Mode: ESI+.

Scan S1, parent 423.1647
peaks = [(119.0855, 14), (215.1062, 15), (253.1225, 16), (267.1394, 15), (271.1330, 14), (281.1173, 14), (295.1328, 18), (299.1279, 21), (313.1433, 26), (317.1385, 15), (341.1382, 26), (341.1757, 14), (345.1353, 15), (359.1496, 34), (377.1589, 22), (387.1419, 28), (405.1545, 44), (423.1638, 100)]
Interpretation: Likely formula C21H26O9 ([M+H]+, ion C21H27O9+). (p = 0.93). RT = 303 s.
Assigned peaks: 119.0855 C9H11+; 215.1062 C14H15O2+; 253.1225 C17H17O2+; 271.1330 C17H19O3+; 281.1173 C18H17O3+; 295.1328 C19H19O3+; 299.1279 C18H19O4+; 313.1433 C19H21O4+; 317.1385 C18H21O5+; 341.1382 C20H21O5+ (CH6O4 lost); 359.1496 C20H23O6+ (CH2O2 + H2O lost); 377.1589 C20H25O7+ (CH2O2 lost); 405.1545 C21H25O8+ (H2O lost); 423.1638 C21H27O9+ precursor

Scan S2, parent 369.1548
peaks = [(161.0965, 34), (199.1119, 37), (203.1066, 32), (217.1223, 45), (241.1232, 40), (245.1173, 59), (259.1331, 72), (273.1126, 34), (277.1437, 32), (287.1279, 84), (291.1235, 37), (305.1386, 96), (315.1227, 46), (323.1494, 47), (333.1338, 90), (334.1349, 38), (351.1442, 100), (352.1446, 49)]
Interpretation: No confident match or formula. RT = 304 s

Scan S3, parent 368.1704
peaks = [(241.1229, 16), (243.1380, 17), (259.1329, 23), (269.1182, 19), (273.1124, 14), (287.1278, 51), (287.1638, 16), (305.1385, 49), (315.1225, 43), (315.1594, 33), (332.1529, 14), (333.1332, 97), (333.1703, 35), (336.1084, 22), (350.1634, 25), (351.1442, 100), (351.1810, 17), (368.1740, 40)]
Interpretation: Ion formula C18H26NO7+; adduct and structure open. (p = 1.00). RT = 306 s.
Assigned peaks: 241.1229 C16H17O2+; 243.1380 C16H19O2+; 259.1329 C16H19O3+; 269.1182 C17H17O3+ (CH9NO4 lost); 273.1124 C16H17O4+ (C2H9NO3 lost); 287.1278 C17H19O4+ (CH7NO3 lost); 305.1385 C17H21O5+ (CH5NO2 lost); 315.1225 C18H19O5+ (2 H2O + NH3 lost); 333.1332 C18H21O6+ (H2O + NH3 lost); 351.1442 C18H23O7+ (NH3 lost); 368.1740 C18H26NO7+ precursor

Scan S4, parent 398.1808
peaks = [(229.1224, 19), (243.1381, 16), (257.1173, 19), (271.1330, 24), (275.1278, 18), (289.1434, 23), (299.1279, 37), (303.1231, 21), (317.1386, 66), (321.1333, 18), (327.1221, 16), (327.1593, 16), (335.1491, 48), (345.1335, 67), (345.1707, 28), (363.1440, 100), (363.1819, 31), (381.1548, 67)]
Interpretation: Likely formula C19H24O8 ([M+NH4]+, ion C19H28NO8+). (p = 0.99). RT = 307 s.
Assigned peaks: 229.1224 C15H17O2+; 243.1381 C16H19O2+; 257.1173 C16H17O3+; 271.1330 C17H19O3+; 275.1278 C16H19O4+; 289.1434 C17H21O4+; 299.1279 C18H19O4+ (CH9NO4 lost); 303.1231 C17H19O5+ (C2H9NO3 lost); 317.1386 C18H21O5+ (CH7NO3 lost); 321.1333 C17H21O6+ (C2H7NO2 lost); 327.1221 C19H19O5+ (H9NO3 lost); 335.1491 C18H23O6+ (CH5NO2 lost); 345.1335 C19H21O6+ (2 H2O + NH3 lost); 363.1440 C19H23O7+ (H2O + NH3 lost); 381.1548 C19H25O8+ (NH3 lost)

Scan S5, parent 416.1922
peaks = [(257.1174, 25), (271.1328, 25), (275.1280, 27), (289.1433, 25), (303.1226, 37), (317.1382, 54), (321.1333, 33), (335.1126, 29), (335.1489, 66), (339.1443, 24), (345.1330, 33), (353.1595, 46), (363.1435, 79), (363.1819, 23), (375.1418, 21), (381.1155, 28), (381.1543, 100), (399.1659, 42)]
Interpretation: Likely formula C19H26O9 ([M+NH4]+, ion C19H30NO9+). (p = 0.91). RT = 309 s.
Assigned peaks: 257.1174 C16H17O3+; 271.1328 C17H19O3+; 275.1280 C16H19O4+; 289.1433 C17H21O4+; 303.1226 C17H19O5+; 317.1382 C18H21O5+ (CH9NO4 lost); 321.1333 C17H21O6+ (C2H9NO3 lost); 335.1126 C17H19O7+ (C2H11NO2 lost); 335.1489 C18H23O6+ (CH7NO3 lost); 339.1443 C17H23O7+ (C2H7NO2 lost); 345.1330 C19H21O6+ (H9NO3 lost); 353.1595 C18H25O7+ (CH5NO2 lost); 363.1435 C19H23O7+ (2 H2O + NH3 lost); 381.1543 C19H25O8+ (H2O + NH3 lost); 399.1659 C19H27O9+ (NH3 lost)

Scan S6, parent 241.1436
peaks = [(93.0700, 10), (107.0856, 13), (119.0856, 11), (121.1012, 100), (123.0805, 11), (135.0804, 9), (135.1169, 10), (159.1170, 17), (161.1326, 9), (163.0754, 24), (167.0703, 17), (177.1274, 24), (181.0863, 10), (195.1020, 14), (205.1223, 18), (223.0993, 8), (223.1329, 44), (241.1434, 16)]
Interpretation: Likely formula C13H20O4 ([M+H]+, ion C13H21O4+). (p = 0.97). RT = 310 s.
Assigned peaks: 93.0700 C7H9+; 107.0856 C8H11+; 119.0856 C9H11+; 121.1012 C9H13+; 135.0804 C9H11O+; 135.1169 C10H15+; 159.1170 C12H15+ (CH6O4 lost); 161.1326 C12H17+ (CH4O4 lost); 163.0754 C10H11O2+ (C3H10O2 lost); 167.0703 C9H11O3+ (C4H10O lost); 177.1274 C12H17O+ (CH2O2 + H2O lost); 181.0863 C10H13O3+ (C3H8O lost); 195.1020 C11H15O3+ (C2H6O lost); 205.1223 C13H17O2+ (2 H2O lost); 223.1329 C13H19O3+ (H2O lost); 241.1434 C13H21O4+ precursor

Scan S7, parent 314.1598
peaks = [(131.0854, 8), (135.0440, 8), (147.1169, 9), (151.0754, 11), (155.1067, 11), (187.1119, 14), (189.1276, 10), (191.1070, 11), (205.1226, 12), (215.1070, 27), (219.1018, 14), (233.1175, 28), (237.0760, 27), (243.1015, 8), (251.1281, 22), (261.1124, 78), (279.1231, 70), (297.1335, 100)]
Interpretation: Likely formula C15H20O6 ([M+NH4]+, ion C15H24NO6+). (p = 1.00). RT = 313 s.
Assigned peaks: 131.0854 C10H11+; 135.0440 C8H7O2+; 147.1169 C11H15+; 151.0754 C9H11O2+; 155.1067 C9H15O2+; 187.1119 C13H15O+; 189.1276 C13H17O+; 191.1070 C12H15O2+; 205.1226 C13H17O2+; 215.1070 C14H15O2+ (CH9NO4 lost); 219.1018 C13H15O3+ (C2H9NO3 lost); 233.1175 C14H17O3+ (CH7NO3 lost); 237.0760 C12H13O5+ (C3H11NO lost); 243.1015 C15H15O3+ (H9NO3 lost); 251.1281 C14H19O4+ (CH5NO2 lost); 261.1124 C15H17O4+ (2 H2O + NH3 lost); 279.1231 C15H19O5+ (H2O + NH3 lost); 297.1335 C15H21O6+ (NH3 lost)

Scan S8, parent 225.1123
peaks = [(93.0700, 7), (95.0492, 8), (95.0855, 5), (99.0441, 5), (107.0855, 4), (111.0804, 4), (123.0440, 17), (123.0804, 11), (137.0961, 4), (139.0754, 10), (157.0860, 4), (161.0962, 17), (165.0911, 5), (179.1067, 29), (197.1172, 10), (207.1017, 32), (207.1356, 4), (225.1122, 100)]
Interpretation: Likely formula C12H16O4 ([M+H]+, ion C12H17O4+). (p = 0.87). RT = 314 s.
Assigned peaks: 93.0700 C7H9+; 95.0492 C6H7O+; 95.0855 C7H11+; 99.0441 C5H7O2+; 107.0855 C8H11+; 111.0804 C7H11O+; 123.0440 C7H7O2+; 137.0961 C9H13O+ (C3H4O3 lost); 139.0754 C8H11O2+ (C4H6O2 lost); 157.0860 C8H13O3+ (C4H4O lost); 161.0962 C11H13O+ (CH2O2 + H2O lost); 165.0911 C10H13O2+ (C2H4O2 lost); 179.1067 C11H15O2+ (CH2O2 lost); 197.1172 C11H17O3+ (CO lost); 207.1017 C12H15O3+ (H2O lost); 225.1122 C12H17O4+ precursor

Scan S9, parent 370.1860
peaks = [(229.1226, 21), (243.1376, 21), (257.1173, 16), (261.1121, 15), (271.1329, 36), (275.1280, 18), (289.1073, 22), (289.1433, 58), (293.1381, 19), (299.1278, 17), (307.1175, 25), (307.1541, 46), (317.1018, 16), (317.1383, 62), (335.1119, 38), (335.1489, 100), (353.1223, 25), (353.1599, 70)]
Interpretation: Likely formula C18H24O7 ([M+NH4]+, ion C18H28NO7+). (p = 0.98). RT = 314 s.
Assigned peaks: 229.1226 C15H17O2+; 243.1376 C16H19O2+; 257.1173 C16H17O3+; 261.1121 C15H17O4+; 271.1329 C17H19O3+ (CH9NO4 lost); 275.1280 C16H19O4+ (C2H9NO3 lost); 289.1073 C16H17O5+ (C2H11NO2 lost); 289.1433 C17H21O4+ (CH7NO3 lost); 293.1381 C16H21O5+ (C2H7NO2 lost); 299.1278 C18H19O4+ (H9NO3 lost); 307.1175 C16H19O6+ (C2H9NO lost); 307.1541 C17H23O5+ (CH5NO2 lost); 317.1383 C18H21O5+ (2 H2O + NH3 lost); 335.1489 C18H23O6+ (H2O + NH3 lost); 353.1599 C18H25O7+ (NH3 lost)

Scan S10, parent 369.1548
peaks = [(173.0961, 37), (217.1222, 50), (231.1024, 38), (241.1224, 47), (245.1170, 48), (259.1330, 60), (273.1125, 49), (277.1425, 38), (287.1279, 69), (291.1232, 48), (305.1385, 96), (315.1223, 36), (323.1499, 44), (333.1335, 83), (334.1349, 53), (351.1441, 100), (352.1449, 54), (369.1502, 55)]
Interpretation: Not annotated. RT = 315 s

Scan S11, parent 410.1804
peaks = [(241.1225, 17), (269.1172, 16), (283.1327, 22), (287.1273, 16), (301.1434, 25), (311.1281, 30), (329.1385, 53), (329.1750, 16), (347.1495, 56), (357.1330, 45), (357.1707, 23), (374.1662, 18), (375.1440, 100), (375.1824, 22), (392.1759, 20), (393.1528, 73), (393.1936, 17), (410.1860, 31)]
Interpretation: Likely formula C20H24O8 ([M+NH4]+, ion C20H28NO8+). (p = 0.95). RT = 316 s.
Assigned peaks: 241.1225 C16H17O2+; 269.1172 C17H17O3+; 283.1327 C18H19O3+; 287.1273 C17H19O4+; 301.1434 C18H21O4+; 311.1281 C19H19O4+ (CH9NO4 lost); 329.1385 C19H21O5+ (CH7NO3 lost); 347.1495 C19H23O6+ (CH5NO2 lost); 357.1330 C20H21O6+ (2 H2O + NH3 lost); 375.1440 C20H23O7+ (H2O + NH3 lost); 410.1860 C20H28NO8+ precursor

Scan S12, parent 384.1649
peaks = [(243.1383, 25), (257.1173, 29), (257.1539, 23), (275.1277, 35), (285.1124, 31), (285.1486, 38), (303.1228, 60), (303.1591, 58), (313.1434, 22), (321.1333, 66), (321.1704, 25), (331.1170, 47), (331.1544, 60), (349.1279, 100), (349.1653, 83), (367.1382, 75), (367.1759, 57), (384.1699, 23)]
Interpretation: Likely formula C18H22O8 ([M+NH4]+, ion C18H26NO8+). (p = 0.96). RT = 316 s.
Assigned peaks: 243.1383 C16H19O2+; 257.1173 C16H17O3+; 257.1539 C17H21O2+; 275.1277 C16H19O4+; 285.1124 C17H17O4+ (CH9NO4 lost); 303.1228 C17H19O5+ (CH7NO3 lost); 321.1333 C17H21O6+ (CH5NO2 lost); 331.1170 C18H19O6+ (2 H2O + NH3 lost); 349.1279 C18H21O7+ (H2O + NH3 lost); 367.1382 C18H23O8+ (NH3 lost); 384.1699 C18H26NO8+ precursor

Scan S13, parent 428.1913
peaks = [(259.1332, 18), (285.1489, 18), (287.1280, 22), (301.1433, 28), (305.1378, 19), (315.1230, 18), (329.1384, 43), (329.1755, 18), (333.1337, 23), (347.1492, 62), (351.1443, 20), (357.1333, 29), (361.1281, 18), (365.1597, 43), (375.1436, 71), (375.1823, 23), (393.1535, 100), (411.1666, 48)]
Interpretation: Likely formula C20H26O9 ([M+NH4]+, ion C20H30NO9+). (p = 0.98). RT = 316 s.
Assigned peaks: 259.1332 C16H19O3+; 285.1489 C18H21O3+; 287.1280 C17H19O4+; 301.1433 C18H21O4+; 305.1378 C17H21O5+; 315.1230 C18H19O5+; 329.1384 C19H21O5+ (CH9NO4 lost); 333.1337 C18H21O6+ (C2H9NO3 lost); 347.1492 C19H23O6+ (CH7NO3 lost); 351.1443 C18H23O7+ (C2H7NO2 lost); 357.1333 C20H21O6+ (H9NO3 lost); 361.1281 C19H21O7+ (CH9NO2 lost); 365.1597 C19H25O7+ (CH5NO2 lost); 375.1436 C20H23O7+ (2 H2O + NH3 lost); 393.1535 C20H25O8+ (H2O + NH3 lost)

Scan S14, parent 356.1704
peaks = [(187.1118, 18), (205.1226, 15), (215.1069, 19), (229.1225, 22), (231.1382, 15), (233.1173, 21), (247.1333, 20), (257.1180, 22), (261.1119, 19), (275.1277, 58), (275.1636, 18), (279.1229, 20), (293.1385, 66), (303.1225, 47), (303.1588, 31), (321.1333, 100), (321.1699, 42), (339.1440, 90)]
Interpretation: Likely formula C17H22O7 ([M+NH4]+, ion C17H26NO7+). (p = 0.99). RT = 317 s.
Assigned peaks: 187.1118 C13H15O+; 205.1226 C13H17O2+; 215.1069 C14H15O2+; 229.1225 C15H17O2+; 231.1382 C15H19O2+; 233.1173 C14H17O3+; 247.1333 C15H19O3+; 257.1180 C16H17O3+ (CH9NO4 lost); 261.1119 C15H17O4+ (C2H9NO3 lost); 275.1277 C16H19O4+ (CH7NO3 lost); 279.1229 C15H19O5+ (C2H7NO2 lost); 293.1385 C16H21O5+ (CH5NO2 lost); 303.1225 C17H19O5+ (2 H2O + NH3 lost); 321.1333 C17H21O6+ (H2O + NH3 lost); 339.1440 C17H23O7+ (NH3 lost)

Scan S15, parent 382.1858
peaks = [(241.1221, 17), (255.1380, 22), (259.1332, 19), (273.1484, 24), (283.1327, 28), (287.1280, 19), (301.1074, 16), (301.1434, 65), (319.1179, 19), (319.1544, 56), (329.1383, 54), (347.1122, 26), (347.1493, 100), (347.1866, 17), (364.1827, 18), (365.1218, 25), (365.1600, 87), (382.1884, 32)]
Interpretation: Likely formula C19H24O7 ([M+NH4]+, ion C19H28NO7+). (p = 0.96). RT = 319 s.
Assigned peaks: 241.1221 C16H17O2+; 255.1380 C17H19O2+; 259.1332 C16H19O3+; 273.1484 C17H21O3+; 283.1327 C18H19O3+ (CH9NO4 lost); 287.1280 C17H19O4+ (C2H9NO3 lost); 301.1074 C17H17O5+ (C2H11NO2 lost); 301.1434 C18H21O4+ (CH7NO3 lost); 319.1179 C17H19O6+ (C2H9NO lost); 319.1544 C18H23O5+ (CH5NO2 lost); 329.1383 C19H21O5+ (2 H2O + NH3 lost); 347.1493 C19H23O6+ (H2O + NH3 lost); 365.1600 C19H25O7+ (NH3 lost); 382.1884 C19H28NO7+ precursor

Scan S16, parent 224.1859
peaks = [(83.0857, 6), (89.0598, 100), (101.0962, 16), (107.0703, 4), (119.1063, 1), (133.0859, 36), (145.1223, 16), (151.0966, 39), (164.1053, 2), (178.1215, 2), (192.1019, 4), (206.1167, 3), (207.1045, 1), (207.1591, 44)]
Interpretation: C10H22O4, seen as [M+NH4]+; assigned to Triethylene glycol monobutyl ether, CCCCOCCOCCOCCO. (p = 0.96). RT = 320 s.
Assigned peaks: 83.0857 C6H11+; 89.0598 C4H9O2+ from *CCOCCO; 101.0962 C6H13O+ from *CCOCCCC; 107.0703 C4H11O3+ from *OCCOCCO; 145.1223 C8H17O2+ from *CCOCCOCCCC; 151.0966 C6H15O4+ from *OCCOCCOCCO; 207.1591 C10H23O4+ (NH3 lost)
Ranked candidates for C10H22O4 [M+NH4]+: Triethylene glycol monobutyl ether, CCCCOCCOCCOCCO 96%; something else 4%

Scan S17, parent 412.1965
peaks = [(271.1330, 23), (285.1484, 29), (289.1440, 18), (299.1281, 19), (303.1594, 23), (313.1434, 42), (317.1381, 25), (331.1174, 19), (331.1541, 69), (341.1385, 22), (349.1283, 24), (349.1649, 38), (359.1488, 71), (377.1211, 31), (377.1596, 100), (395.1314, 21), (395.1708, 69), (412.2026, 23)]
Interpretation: Likely formula C20H26O8 ([M+NH4]+, ion C20H30NO8+). (p = 0.97). RT = 322 s.
Assigned peaks: 271.1330 C17H19O3+; 285.1484 C18H21O3+; 289.1440 C17H21O4+; 299.1281 C18H19O4+; 303.1594 C18H23O4+; 313.1434 C19H21O4+ (CH9NO4 lost); 317.1381 C18H21O5+ (C2H9NO3 lost); 331.1174 C18H19O6+ (C2H11NO2 lost); 331.1541 C19H23O5+ (CH7NO3 lost); 341.1385 C20H21O5+ (H9NO3 lost); 349.1283 C18H21O7+ (C2H9NO lost); 349.1649 C19H25O6+ (CH5NO2 lost); 359.1488 C20H23O6+ (2 H2O + NH3 lost); 377.1596 C20H25O7+ (H2O + NH3 lost); 395.1708 C20H27O8+ (NH3 lost)

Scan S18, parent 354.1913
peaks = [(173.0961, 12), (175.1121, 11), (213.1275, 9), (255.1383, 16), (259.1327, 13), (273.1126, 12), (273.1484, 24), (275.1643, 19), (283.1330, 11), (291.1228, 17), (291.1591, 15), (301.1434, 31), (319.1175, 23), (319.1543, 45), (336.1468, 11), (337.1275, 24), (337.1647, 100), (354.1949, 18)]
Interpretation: Ion formula C18H28NO6+; adduct and structure open. (p = 1.00). RT = 323 s.
Assigned peaks: 173.0961 C12H13O+; 175.1121 C12H15O+; 213.1275 C15H17O+; 255.1383 C17H19O2+ (CH9NO4 lost); 259.1327 C16H19O3+ (C2H9NO3 lost); 273.1126 C16H17O4+ (C2H11NO2 lost); 273.1484 C17H21O3+ (CH7NO3 lost); 275.1643 C17H23O3+ (CH5NO3 lost); 283.1330 C18H19O3+ (H9NO3 lost); 291.1228 C16H19O5+ (C2H9NO lost); 291.1591 C17H23O4+ (CH5NO2 lost); 301.1434 C18H21O4+ (2 H2O + NH3 lost); 319.1543 C18H23O5+ (H2O + NH3 lost); 337.1647 C18H25O6+ (NH3 lost); 354.1949 C18H28NO6+ precursor

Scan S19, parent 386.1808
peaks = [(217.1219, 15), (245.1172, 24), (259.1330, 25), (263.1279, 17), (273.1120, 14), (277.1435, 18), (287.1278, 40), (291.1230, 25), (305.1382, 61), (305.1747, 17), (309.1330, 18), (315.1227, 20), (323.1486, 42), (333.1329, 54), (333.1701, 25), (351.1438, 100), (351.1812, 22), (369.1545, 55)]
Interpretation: Likely formula C18H24O8 ([M+NH4]+, ion C18H28NO8+). (p = 0.98). RT = 323 s.
Assigned peaks: 217.1219 C14H17O2+; 245.1172 C15H17O3+; 259.1330 C16H19O3+; 263.1279 C15H19O4+; 273.1120 C16H17O4+; 277.1435 C16H21O4+; 287.1278 C17H19O4+ (CH9NO4 lost); 291.1230 C16H19O5+ (C2H9NO3 lost); 305.1382 C17H21O5+ (CH7NO3 lost); 309.1330 C16H21O6+ (C2H7NO2 lost); 315.1227 C18H19O5+ (H9NO3 lost); 323.1486 C17H23O6+ (CH5NO2 lost); 333.1329 C18H21O6+ (2 H2O + NH3 lost); 351.1438 C18H23O7+ (H2O + NH3 lost); 369.1545 C18H25O8+ (NH3 lost)

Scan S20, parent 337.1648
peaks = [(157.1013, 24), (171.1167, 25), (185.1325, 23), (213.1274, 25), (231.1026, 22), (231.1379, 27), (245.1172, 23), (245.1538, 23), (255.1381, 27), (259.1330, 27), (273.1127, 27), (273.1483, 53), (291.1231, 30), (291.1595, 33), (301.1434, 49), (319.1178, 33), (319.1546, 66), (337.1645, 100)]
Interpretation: Ion formula C18H25O6+; adduct and structure open. (p = 1.00). RT = 323 s.
Assigned peaks: 157.1013 C12H13+; 171.1167 C13H15+; 185.1325 C14H17+; 213.1274 C15H17O+; 231.1026 C14H15O3+; 231.1379 C15H19O2+; 245.1172 C15H17O3+ (C3H8O3 lost); 245.1538 C16H21O2+ (C2H4O4 lost); 255.1381 C17H19O2+ (CH6O4 lost); 259.1330 C16H19O3+ (C2H6O3 lost); 273.1127 C16H17O4+ (C2H8O2 lost); 273.1483 C17H21O3+ (CH2O2 + H2O lost); 291.1231 C16H19O5+ (C2H6O lost); 291.1595 C17H23O4+ (CH2O2 lost); 301.1434 C18H21O4+ (2 H2O lost); 319.1546 C18H23O5+ (H2O lost); 337.1645 C18H25O6+ precursor

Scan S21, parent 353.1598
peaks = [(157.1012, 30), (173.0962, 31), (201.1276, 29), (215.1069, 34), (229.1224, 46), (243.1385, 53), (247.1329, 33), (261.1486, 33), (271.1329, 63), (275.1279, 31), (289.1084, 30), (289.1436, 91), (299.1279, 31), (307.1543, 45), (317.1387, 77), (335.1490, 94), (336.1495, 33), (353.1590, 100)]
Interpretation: Ion formula C18H25O7+; adduct and structure open. (p = 0.99). RT = 324 s.
Assigned peaks: 157.1012 C12H13+; 173.0962 C12H13O+; 201.1276 C14H17O+; 215.1069 C14H15O2+; 229.1224 C15H17O2+; 243.1385 C16H19O2+; 247.1329 C15H19O3+; 261.1486 C16H21O3+ (C2H4O4 lost); 271.1329 C17H19O3+ (CH6O4 lost); 275.1279 C16H19O4+ (C2H6O3 lost); 289.1436 C17H21O4+ (CH2O2 + H2O lost); 299.1279 C18H19O4+ (3 H2O lost); 307.1543 C17H23O5+ (CH2O2 lost); 317.1387 C18H21O5+ (2 H2O lost); 335.1490 C18H23O6+ (H2O lost); 353.1590 C18H25O7+ precursor

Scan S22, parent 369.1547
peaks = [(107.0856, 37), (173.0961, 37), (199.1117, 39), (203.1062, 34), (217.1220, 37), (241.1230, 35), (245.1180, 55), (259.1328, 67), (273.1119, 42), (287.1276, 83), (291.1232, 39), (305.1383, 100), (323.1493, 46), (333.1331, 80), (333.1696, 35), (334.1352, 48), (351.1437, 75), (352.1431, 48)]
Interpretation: Ion formula C18H25O8+; adduct and structure open. (p = 1.00). RT = 324 s.
Assigned peaks: 107.0856 C8H11+; 173.0961 C12H13O+; 199.1117 C14H15O+; 203.1062 C13H15O2+; 217.1220 C14H17O2+; 241.1230 C16H17O2+; 245.1180 C15H17O3+; 259.1328 C16H19O3+; 273.1119 C16H17O4+ (C2H8O4 lost); 287.1276 C17H19O4+ (CH6O4 lost); 291.1232 C16H19O5+ (C2H6O3 lost); 305.1383 C17H21O5+ (CH2O2 + H2O lost); 323.1493 C17H23O6+ (CH2O2 lost); 333.1331 C18H21O6+ (2 H2O lost); 351.1437 C18H23O7+ (H2O lost)

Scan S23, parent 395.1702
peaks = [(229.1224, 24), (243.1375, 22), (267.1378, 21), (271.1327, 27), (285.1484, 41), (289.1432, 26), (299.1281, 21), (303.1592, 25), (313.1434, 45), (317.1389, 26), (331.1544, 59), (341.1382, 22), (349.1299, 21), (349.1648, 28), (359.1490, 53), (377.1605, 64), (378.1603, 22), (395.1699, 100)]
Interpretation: Ion formula C20H27O8+; adduct and structure open. Class: Prenol lipids. (p = 1.00). RT = 326 s.
Assigned peaks: 229.1224 C15H17O2+; 243.1375 C16H19O2+; 267.1378 C18H19O2+; 271.1327 C17H19O3+; 285.1484 C18H21O3+; 289.1432 C17H21O4+; 299.1281 C18H19O4+ (C2H8O4 lost); 303.1592 C18H23O4+ (C2H4O4 lost); 313.1434 C19H21O4+ (CH6O4 lost); 317.1389 C18H21O5+ (C2H6O3 lost); 331.1544 C19H23O5+ (CH2O2 + H2O lost); 341.1382 C20H21O5+ (3 H2O lost); 349.1648 C19H25O6+ (CH2O2 lost); 359.1490 C20H23O6+ (2 H2O lost); 377.1605 C20H25O7+ (H2O lost); 395.1699 C20H27O8+ precursor

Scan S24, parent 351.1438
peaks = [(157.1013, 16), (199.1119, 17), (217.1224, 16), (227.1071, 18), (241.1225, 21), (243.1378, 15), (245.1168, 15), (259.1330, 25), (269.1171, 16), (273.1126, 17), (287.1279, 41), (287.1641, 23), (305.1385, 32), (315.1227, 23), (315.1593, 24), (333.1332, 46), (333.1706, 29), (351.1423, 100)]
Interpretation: Ion formula C18H23O7+; adduct and structure open. (p = 1.00). RT = 328 s.
Assigned peaks: 157.1013 C12H13+; 199.1119 C14H15O+; 217.1224 C14H17O2+; 227.1071 C15H15O2+; 241.1225 C16H17O2+; 243.1378 C16H19O2+; 245.1168 C15H17O3+; 259.1330 C16H19O3+ (C2H4O4 lost); 269.1171 C17H17O3+ (CH6O4 lost); 273.1126 C16H17O4+ (C2H6O3 lost); 287.1279 C17H19O4+ (CH2O2 + H2O lost); 305.1385 C17H21O5+ (CH2O2 lost); 315.1227 C18H19O5+ (2 H2O lost); 333.1332 C18H21O6+ (H2O lost); 351.1423 C18H23O7+ precursor

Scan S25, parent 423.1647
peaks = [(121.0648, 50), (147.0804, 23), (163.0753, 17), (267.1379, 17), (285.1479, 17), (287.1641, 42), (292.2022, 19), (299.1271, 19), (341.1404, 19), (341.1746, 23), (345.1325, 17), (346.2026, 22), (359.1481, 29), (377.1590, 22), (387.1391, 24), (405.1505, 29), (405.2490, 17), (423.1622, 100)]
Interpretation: Ion formula probably C21H27O9+. (p = 0.53). RT = 329 s.
Assigned peaks: 121.0648 C8H9O+; 147.0804 C10H11O+; 163.0753 C10H11O2+; 267.1379 C18H19O2+; 285.1479 C18H21O3+; 287.1641 C18H23O3+; 299.1271 C18H19O4+; 345.1325 C19H21O6+ (C2H6O3 lost); 359.1481 C20H23O6+ (CH2O2 + H2O lost); 377.1590 C20H25O7+ (CH2O2 lost); 423.1622 C21H27O9+ precursor

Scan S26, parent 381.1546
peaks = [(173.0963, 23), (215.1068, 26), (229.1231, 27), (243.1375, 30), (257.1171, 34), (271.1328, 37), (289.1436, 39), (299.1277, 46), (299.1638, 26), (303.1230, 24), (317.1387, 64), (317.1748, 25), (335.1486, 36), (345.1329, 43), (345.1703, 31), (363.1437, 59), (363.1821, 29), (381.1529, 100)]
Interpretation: Ion formula C19H25O8+; adduct and structure open. (p = 1.00). RT = 331 s.
Assigned peaks: 173.0963 C12H13O+; 215.1068 C14H15O2+; 229.1231 C15H17O2+; 243.1375 C16H19O2+; 257.1171 C16H17O3+; 271.1328 C17H19O3+; 289.1436 C17H21O4+ (C2H4O4 lost); 299.1277 C18H19O4+ (CH6O4 lost); 303.1230 C17H19O5+ (C2H6O3 lost); 317.1387 C18H21O5+ (CH2O2 + H2O lost); 335.1486 C18H23O6+ (CH2O2 lost); 345.1329 C19H21O6+ (2 H2O lost); 363.1437 C19H23O7+ (H2O lost); 381.1529 C19H25O8+ precursor

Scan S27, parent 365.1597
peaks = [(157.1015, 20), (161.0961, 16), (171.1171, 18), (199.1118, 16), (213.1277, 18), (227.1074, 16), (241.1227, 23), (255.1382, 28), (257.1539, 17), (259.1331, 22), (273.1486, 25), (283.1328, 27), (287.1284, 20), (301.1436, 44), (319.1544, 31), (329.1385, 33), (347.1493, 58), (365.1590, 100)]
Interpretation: Ion formula C19H25O7+; adduct and structure open. (p = 1.00). RT = 332 s.
Assigned peaks: 157.1015 C12H13+; 161.0961 C11H13O+; 171.1171 C13H15+; 199.1118 C14H15O+; 213.1277 C15H17O+; 227.1074 C15H15O2+; 241.1227 C16H17O2+; 255.1382 C17H19O2+; 257.1539 C17H21O2+; 259.1331 C16H19O3+; 273.1486 C17H21O3+ (C2H4O4 lost); 283.1328 C18H19O3+ (CH6O4 lost); 287.1284 C17H19O4+ (C2H6O3 lost); 301.1436 C18H21O4+ (CH2O2 + H2O lost); 319.1544 C18H23O5+ (CH2O2 lost); 329.1385 C19H21O5+ (2 H2O lost); 347.1493 C19H23O6+ (H2O lost); 365.1590 C19H25O7+ precursor

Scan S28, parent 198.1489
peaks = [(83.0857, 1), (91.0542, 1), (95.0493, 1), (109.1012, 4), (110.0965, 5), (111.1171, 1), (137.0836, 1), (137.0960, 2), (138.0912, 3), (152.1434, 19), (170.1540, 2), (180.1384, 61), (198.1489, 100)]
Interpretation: Ion formula C11H20NO2+; adduct and structure open. (p = 1.00). RT = 332 s.
Assigned peaks: 109.1012 C8H13+ (C3H7NO2 lost); 110.0965 C7H12N+ (C4H8O2 lost); 138.0912 C8H12NO+ (C3H8O lost); 152.1434 C10H18N+ (CH2O2 lost); 180.1384 C11H18NO+ (H2O lost); 198.1489 C11H20NO2+ precursor

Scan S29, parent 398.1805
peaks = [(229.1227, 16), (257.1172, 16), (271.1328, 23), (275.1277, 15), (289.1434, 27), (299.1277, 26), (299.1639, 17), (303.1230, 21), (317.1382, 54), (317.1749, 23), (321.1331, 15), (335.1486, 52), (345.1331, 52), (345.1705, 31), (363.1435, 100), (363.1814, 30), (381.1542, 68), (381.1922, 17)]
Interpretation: Likely formula C19H24O8 ([M+NH4]+, ion C19H28NO8+). (p = 0.98). RT = 333 s.
Assigned peaks: 229.1227 C15H17O2+; 257.1172 C16H17O3+; 271.1328 C17H19O3+; 275.1277 C16H19O4+; 289.1434 C17H21O4+; 299.1277 C18H19O4+ (CH9NO4 lost); 303.1230 C17H19O5+ (C2H9NO3 lost); 317.1382 C18H21O5+ (CH7NO3 lost); 321.1331 C17H21O6+ (C2H7NO2 lost); 335.1486 C18H23O6+ (CH5NO2 lost); 345.1331 C19H21O6+ (2 H2O + NH3 lost); 363.1435 C19H23O7+ (H2O + NH3 lost); 381.1542 C19H25O8+ (NH3 lost)

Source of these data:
Source given for the study: environmental samples
Instrument: Q Exactive
Preparation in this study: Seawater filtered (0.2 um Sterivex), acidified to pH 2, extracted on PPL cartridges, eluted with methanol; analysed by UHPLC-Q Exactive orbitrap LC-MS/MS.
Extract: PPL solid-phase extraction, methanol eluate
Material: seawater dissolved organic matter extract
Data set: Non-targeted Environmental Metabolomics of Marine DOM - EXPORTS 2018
